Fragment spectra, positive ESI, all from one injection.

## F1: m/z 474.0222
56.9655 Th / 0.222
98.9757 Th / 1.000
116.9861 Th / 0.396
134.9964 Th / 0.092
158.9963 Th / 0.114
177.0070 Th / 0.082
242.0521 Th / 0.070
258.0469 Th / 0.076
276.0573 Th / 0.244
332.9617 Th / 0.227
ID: Not annotated. tR 393 s.

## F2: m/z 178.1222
55.0549 Th / 0.049 <C4H7+>
56.9655 Th / 0.027
58.0658 Th / 0.198 <C3H8N+>
71.9909 Th / 0.182
88.0220 Th / 0.084
91.0547 Th / 1.000 <C7H7+ (loss of C4H9NO)>
96.0812 Th / 0.028
114.0375 Th / 0.191
119.0494 Th / 0.458 <C8H7O+ (loss of C3H9N)>
178.1226 Th / 0.734 <C11H16NO+ precursor>
ID: Ion formula C11H16NO+; adduct and structure open. tR 395 s.
Chance of each structure for C11H16NO [M]+: 9% trimethyl-(2-oxo-1-phenylethyl)azanium, C[N+](C)(C)C(C=O)c1ccccc1 | 9% (4-formylphenyl)methyl-trimethylazanium, C[N+](C)(C)Cc1ccc(C=O)cc1 | 7% trimethyl(phenacyl)azanium, C[N+](C)(C)CC(=O)c1ccccc1 | 75% something else

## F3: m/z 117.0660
57.0721 Th / 0.043
58.0296 Th / 0.053 <C2H4NO+ (loss of C2H5NO)>
71.0692 Th / 0.046
72.0450 Th / 0.348 <C3H6NO+ (loss of CH3NO)>
72.0816 Th / 0.065
75.0559 Th / 1.000 <C2H7N2O+ (loss of C2H2O)>
81.0452 Th / 0.043 <C4H5N2+ (loss of 2 H2O)>
81.9306 Th / 0.046
100.1124 Th / 0.045
115.0545 Th / 0.088
ID: Likely formula C4H8N2O2 ([M+H]+, ion C4H9N2O2+). Likely class: Carboxylic acids and derivatives. tR 397 s.
Chance of each structure for C4H8N2O2 [M+H]+: 15% N-Acetylglycinamide, CC(=O)NCC(N)=O | 13% CC(=O)NNC(C)=O | 72% something else

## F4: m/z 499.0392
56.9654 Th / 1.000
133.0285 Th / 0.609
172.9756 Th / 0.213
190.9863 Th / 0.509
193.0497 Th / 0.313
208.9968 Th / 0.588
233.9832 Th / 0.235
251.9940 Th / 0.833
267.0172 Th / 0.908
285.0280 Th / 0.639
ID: Unknown. tR 405 s.

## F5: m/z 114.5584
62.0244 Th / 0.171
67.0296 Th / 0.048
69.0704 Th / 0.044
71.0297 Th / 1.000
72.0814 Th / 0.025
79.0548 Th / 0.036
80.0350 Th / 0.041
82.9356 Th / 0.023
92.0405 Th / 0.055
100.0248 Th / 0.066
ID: Unknown. tR 407 s.

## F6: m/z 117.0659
72.0450 Th / 0.314 <C3H6NO+ (loss of CH3NO)>
72.0815 Th / 0.064
74.0607 Th / 0.049 <C3H8NO+ (loss of HNCO)>
75.0559 Th / 1.000 <C2H7N2O+ (loss of C2H2O)>
81.0452 Th / 0.048 <C4H5N2+ (loss of 2 H2O)>
82.0532 Th / 0.052
91.0547 Th / 0.081
100.0398 Th / 0.045 <C4H6NO2+ (loss of NH3)>
100.1124 Th / 0.126
115.0545 Th / 0.111
ID: Likely formula C4H8N2O2 ([M+H]+, ion C4H9N2O2+). tR 408 s.
Chance of each structure for C4H8N2O2 [M+H]+: 19% CC(=O)NNC(C)=O | 11% N-Acetylglycinamide, CC(=O)NCC(N)=O | 5% N-(formamidomethyl)acetamide, CC(=O)NCNC=O | 65% something else

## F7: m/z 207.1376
67.0549 Th / 0.368 <C5H7+>
81.0704 Th / 0.610 <C6H9+>
91.0547 Th / 0.685 <C7H7+>
95.0860 Th / 0.507 <C7H11+>
105.0702 Th / 0.400 <C8H9+>
107.0859 Th / 0.731 <C8H11+>
147.1167 Th / 0.377 <C11H15+ (loss of C2H4O2)>
149.0961 Th / 0.552 <C10H13O+ (loss of C3H6O)>
151.0753 Th / 0.388 <C9H11O2+ (loss of C4H8)>
207.1378 Th / 1.000 <C13H19O2+ precursor>
ID: Ion formula C13H19O2+; adduct and structure open. tR 408 s.

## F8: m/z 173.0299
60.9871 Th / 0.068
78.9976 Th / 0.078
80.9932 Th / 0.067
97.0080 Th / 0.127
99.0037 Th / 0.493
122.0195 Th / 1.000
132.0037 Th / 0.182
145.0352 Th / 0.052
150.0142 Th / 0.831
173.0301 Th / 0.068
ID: Unknown. tR 412 s.

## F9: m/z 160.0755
95.0495 Th / 0.087 <C6H7O+ (loss of C4H3N)>
103.0546 Th / 0.448 <C8H7+ (loss of C2H3NO)>
117.0576 Th / 0.179 <C8H7N+•>
128.0497 Th / 0.080 <C9H6N+ (loss of CH4O)>
130.0653 Th / 1.000 <C9H8N+ (loss of CH2O)>
132.0809 Th / 0.227 <C9H10N+ (loss of CO)>
145.0522 Th / 0.100 <C9H7NO+•>
148.0757 Th / 0.246
158.0714 Th / 0.139
160.0757 Th / 0.984
ID: Ion formula C10H10NO+; adduct and structure open. Likely class: Indoles and derivatives. tR 414 s.

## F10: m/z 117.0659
57.0454 Th / 0.066 <C2H5N2+ (loss of C2H4O2)>
58.0293 Th / 0.047 <C2H4NO+ (loss of C2H5NO)>
58.9350 Th / 0.046
66.0511 Th / 0.052
72.0450 Th / 0.298 <C3H6NO+ (loss of CH3NO)>
72.0814 Th / 0.084
75.0559 Th / 1.000 <C2H7N2O+ (loss of C2H2O)>
76.0399 Th / 0.062 <C2H6NO2+ (loss of C2H3N)>
100.1126 Th / 0.053
115.0543 Th / 0.084
ID: Likely formula C4H8N2O2 ([M+H]+, ion C4H9N2O2+). tR 420 s.
Chance of each structure for C4H8N2O2 [M+H]+: 15% N-Acetylglycinamide, CC(=O)NCC(N)=O | 13% CC(=O)NNC(C)=O | 72% something else

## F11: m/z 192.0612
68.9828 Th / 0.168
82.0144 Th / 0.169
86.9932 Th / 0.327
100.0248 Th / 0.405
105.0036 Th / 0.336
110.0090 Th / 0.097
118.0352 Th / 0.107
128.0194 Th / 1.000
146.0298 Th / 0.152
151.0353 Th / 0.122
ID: Unknown. tR 422 s.

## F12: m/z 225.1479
81.0704 Th / 0.237 <C6H9+>
85.0290 Th / 1.000 <C4H5O2+>
91.0547 Th / 0.073 <C7H7+>
101.9502 Th / 0.674
119.9606 Th / 0.317
121.1014 Th / 0.074 <C9H13+>
123.1170 Th / 0.516 <C9H15+>
137.9710 Th / 0.187
160.9870 Th / 0.203
207.1379 Th / 0.096 <C13H19O2+ (loss of H2O)>
ID: Likely formula C13H20O3 ([M+H]+, ion C13H21O3+). tR 423 s.

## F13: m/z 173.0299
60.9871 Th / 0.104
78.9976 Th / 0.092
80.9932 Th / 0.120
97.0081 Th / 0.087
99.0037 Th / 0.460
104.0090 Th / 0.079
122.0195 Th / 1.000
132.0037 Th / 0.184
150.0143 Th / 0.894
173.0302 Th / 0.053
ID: Not annotated. tR 425 s.

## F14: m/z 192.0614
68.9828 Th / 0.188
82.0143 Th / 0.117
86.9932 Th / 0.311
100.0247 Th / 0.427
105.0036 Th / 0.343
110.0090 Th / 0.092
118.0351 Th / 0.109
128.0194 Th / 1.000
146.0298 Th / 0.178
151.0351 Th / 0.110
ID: No annotation. tR 435 s.

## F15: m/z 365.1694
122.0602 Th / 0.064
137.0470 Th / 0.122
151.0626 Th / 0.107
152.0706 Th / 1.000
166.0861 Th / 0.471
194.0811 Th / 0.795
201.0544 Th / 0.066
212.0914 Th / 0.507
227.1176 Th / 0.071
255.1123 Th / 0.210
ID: Unassigned. tR 436 s.

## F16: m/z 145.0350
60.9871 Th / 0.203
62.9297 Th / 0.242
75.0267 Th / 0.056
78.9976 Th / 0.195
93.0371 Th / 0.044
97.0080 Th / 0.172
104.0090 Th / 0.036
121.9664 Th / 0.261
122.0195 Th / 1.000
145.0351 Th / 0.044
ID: Unknown. tR 439 s.

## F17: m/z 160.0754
69.0705 Th / 0.069
72.0814 Th / 0.077
90.0469 Th / 0.116 <C7H6+•>
102.0467 Th / 0.076
117.0575 Th / 1.000 <C8H7N+•>
128.0496 Th / 0.261 <C9H6N+ (loss of CH4O)>
129.0574 Th / 0.317 <C9H7N+•>
145.0522 Th / 0.540 <C9H7NO+•>
146.0601 Th / 0.080 <C9H8NO+ (loss of CH2)>
160.0755 Th / 0.563 <C10H10NO+ precursor>
ID: Ion formula C10H10NO+; adduct and structure open. tR 440 s.

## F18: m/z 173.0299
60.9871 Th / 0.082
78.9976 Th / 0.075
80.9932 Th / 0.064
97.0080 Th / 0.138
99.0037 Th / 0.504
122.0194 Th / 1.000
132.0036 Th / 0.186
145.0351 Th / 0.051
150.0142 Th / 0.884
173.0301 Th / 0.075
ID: No confident match or formula. tR 444 s.

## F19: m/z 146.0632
55.0549 Th / 1.000 <C4H7+ (loss of C2H5NOS)>
61.0113 Th / 0.510 <C2H5S+ (loss of C4H7NO)>
65.0062 Th / 0.329 <CH5OS+ (loss of C5H7N)>
75.0269 Th / 0.120 <C3H7S+ (loss of C3H5NO)>
81.0340 Th / 0.128 <C5H5O+ (loss of CH7NS)>
82.0657 Th / 0.396 <C5H8N+ (loss of CH4OS)>
87.0268 Th / 0.297 <C4H7S+ (loss of C2H5NO)>
98.0604 Th / 0.226 <C5H8NO+ (loss of CH4S)>
101.0423 Th / 0.321 <C5H9S+ (loss of CH3NO)>
146.0633 Th / 0.384 <C6H12NOS+ precursor>
ID: Ion formula C6H12NOS+; adduct and structure open. Likely class: Sulfoxides. tR 445 s.

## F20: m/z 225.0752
65.0392 Th / 0.148 <C5H5+>
91.0547 Th / 0.950 <C7H7+ benzyl/tropylium>
118.0415 Th / 0.174 <C8H6O+•>
119.0493 Th / 0.625 <C8H7O+>
132.0206 Th / 0.108
147.0440 Th / 0.420 <C9H7O2+ coumaroyl acylium>
149.0233 Th / 0.242 <C8H5O3+ (loss of C3H8O2)>
175.0389 Th / 0.911 <C10H7O3+ (loss of CH6O2)>
192.0416 Th / 0.256 <C10H8O4+•>
207.0650 Th / 1.000 <C11H11O4+ (loss of H2O)>
ID: Level 2: Sinapic acid | C11H12O5 | [M+H]+ | COc1cc(C=CC(=O)O)cc(OC)c1O. Class: Phenylpropanoids and polyketides > Cinnamic acids and derivatives. tR 446 s.

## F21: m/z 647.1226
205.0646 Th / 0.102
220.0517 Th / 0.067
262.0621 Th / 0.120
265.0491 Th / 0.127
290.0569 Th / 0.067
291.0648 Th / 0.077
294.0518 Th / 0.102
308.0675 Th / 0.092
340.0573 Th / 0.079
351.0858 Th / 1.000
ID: Not annotated. tR 449 s.

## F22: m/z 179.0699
65.0392 Th / 0.212 <C5H5+>
89.0391 Th / 0.119 <C7H5+ (loss of C3H6O3)>
91.0547 Th / 0.480 <C7H7+ (loss of C3H4O3)>
119.0493 Th / 0.173 <C8H7O+ (loss of C2H4O2)>
132.0206 Th / 0.162
135.0441 Th / 0.127 <C8H7O2+ (loss of C2H4O)>
147.0440 Th / 0.149 <C9H7O2+ (loss of CH4O)>
149.0233 Th / 0.204 <C8H5O3+ (loss of C2H6)>
164.0467 Th / 0.117 <C9H8O3+•>
179.0702 Th / 1.000 <C10H11O3+ precursor>
ID: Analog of Citropten (COc1cc(OC)c2ccc(=O)oc2c1); mass difference -27.9949, -CO. Likely C10H10O3, observed as [M+H]+. The formula is firmer than the structure. tR 450 s.

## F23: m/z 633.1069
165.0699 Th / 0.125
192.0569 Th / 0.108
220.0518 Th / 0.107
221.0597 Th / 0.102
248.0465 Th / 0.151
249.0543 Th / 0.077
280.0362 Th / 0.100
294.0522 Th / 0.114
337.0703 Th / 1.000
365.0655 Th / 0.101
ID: Not annotated. tR 451 s.

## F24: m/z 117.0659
57.0454 Th / 0.052 <C2H5N2+ (loss of C2H4O2)>
58.0294 Th / 0.076 <C2H4NO+ (loss of C2H5NO)>
60.0451 Th / 0.065 <C2H6NO+ (loss of C2H3NO)>
72.0449 Th / 0.404 <C3H6NO+ (loss of CH3NO)>
72.0815 Th / 0.053
75.0559 Th / 1.000 <C2H7N2O+ (loss of C2H2O)>
76.0399 Th / 0.125 <C2H6NO2+ (loss of C2H3N)>
91.0548 Th / 0.070
100.1126 Th / 0.064
115.0546 Th / 0.112
ID: Likely formula C4H8N2O2 ([M+H]+, ion C4H9N2O2+). tR 454 s.
Chance of each structure for C4H8N2O2 [M+H]+: 15% N-Acetylglycinamide, CC(=O)NCC(N)=O | 13% CC(=O)NNC(C)=O | 72% something else

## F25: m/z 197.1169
71.0134 Th / 0.183
91.0547 Th / 0.382 <C7H7+>
93.0703 Th / 0.269 <C7H9+>
105.0702 Th / 0.468 <C8H9+ (loss of C3H8O3)>
107.0858 Th / 0.564 <C8H11+ (loss of C3H6O3)>
133.1012 Th / 0.674 <C10H13+ (loss of CH2O2 + H2O)>
135.1168 Th / 0.453 <C10H15+ (loss of CH2O3)>
161.0959 Th / 0.318 <C11H13O+ (loss of 2 H2O)>
179.1066 Th / 1.000 <C11H15O2+ (loss of H2O)>
197.1171 Th / 0.952 <C11H17O3+ precursor>
ID: Tentative: Loliolide (C11H16O3, [M+H]+), CC1(C)CC(O)CC2(C)OC(=O)C=C12, or a close isomer. (Organoheterocyclic compounds > Benzofurans). tR 454 s.

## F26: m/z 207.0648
65.0392 Th / 0.186 <C5H5+>
89.0391 Th / 0.121 <C7H5+>
91.0547 Th / 1.000 <C7H7+>
118.0415 Th / 0.129 <C8H6O+•>
119.0493 Th / 0.698 <C8H7O+ (loss of C3H4O3)>
146.0362 Th / 0.090
147.0440 Th / 0.566 <C9H7O2+ (loss of C2H4O2)>
149.0233 Th / 0.190 <C8H5O3+ (loss of C3H6O)>
175.0389 Th / 0.836 <C10H7O3+ (loss of CH4O)>
207.0651 Th / 0.360 <C11H11O4+ precursor>
ID: Ion formula C11H11O4+; adduct and structure open. Likely class: Cinnamic acids and derivatives. tR 456 s.

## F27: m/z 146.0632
55.0549 Th / 1.000 <C4H7+ (loss of C2H5NOS)>
61.0113 Th / 0.533 <C2H5S+ (loss of C4H7NO)>
65.0062 Th / 0.353 <CH5OS+ (loss of C5H7N)>
75.0268 Th / 0.119 <C3H7S+ (loss of C3H5NO)>
81.0340 Th / 0.096 <C5H5O+ (loss of CH7NS)>
82.0657 Th / 0.371 <C5H8N+ (loss of CH4OS)>
87.0268 Th / 0.360 <C4H7S+ (loss of C2H5NO)>
98.0605 Th / 0.265 <C5H8NO+ (loss of CH4S)>
101.0423 Th / 0.301 <C5H9S+ (loss of CH3NO)>
146.0635 Th / 0.336 <C6H12NOS+ precursor>
ID: Ion formula C6H12NOS+; adduct and structure open. Likely class: Sulfoxides. tR 456 s.

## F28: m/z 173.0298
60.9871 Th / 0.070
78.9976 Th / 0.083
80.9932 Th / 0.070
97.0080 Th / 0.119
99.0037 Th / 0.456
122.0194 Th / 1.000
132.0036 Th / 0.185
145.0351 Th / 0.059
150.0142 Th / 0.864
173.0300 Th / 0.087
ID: Not annotated. tR 457 s.

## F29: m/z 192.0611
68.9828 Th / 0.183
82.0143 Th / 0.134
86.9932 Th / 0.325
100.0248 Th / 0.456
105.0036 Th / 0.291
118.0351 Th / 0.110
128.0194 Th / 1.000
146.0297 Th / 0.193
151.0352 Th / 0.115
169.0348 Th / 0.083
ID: Unknown. tR 460 s.

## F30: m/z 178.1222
55.0550 Th / 0.054 <C4H7+>
58.0658 Th / 0.198 <C3H8N+>
59.0736 Th / 0.027
65.0392 Th / 0.024
71.9909 Th / 0.147
88.0220 Th / 0.080
91.0547 Th / 1.000 <C7H7+ (loss of C4H9NO)>
114.0375 Th / 0.118
119.0494 Th / 0.522 <C8H7O+ (loss of C3H9N)>
178.1226 Th / 0.807 <C11H16NO+ precursor>
ID: Ion formula C11H16NO+; adduct and structure open. tR 462 s.
Chance of each structure for C11H16NO [M]+: 9% trimethyl-(2-oxo-1-phenylethyl)azanium, C[N+](C)(C)C(C=O)c1ccccc1 | 9% (4-formylphenyl)methyl-trimethylazanium, C[N+](C)(C)Cc1ccc(C=O)cc1 | 7% trimethyl(phenacyl)azanium, C[N+](C)(C)CC(=O)c1ccccc1 | 75% something else

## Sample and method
Organism or sample type: Arabidopsis thaliana
Mass spectrometer: Q Exactive
Setting: far-red enriched light
Genotype: wild type (Col)
Time: 0 h after wounding
Method: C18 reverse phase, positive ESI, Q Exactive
Extract: methanol-water (1:1)
Material: leaves
Treatment: wounding
Study: Athaliana WT mutant 0-6h positive mode
Repository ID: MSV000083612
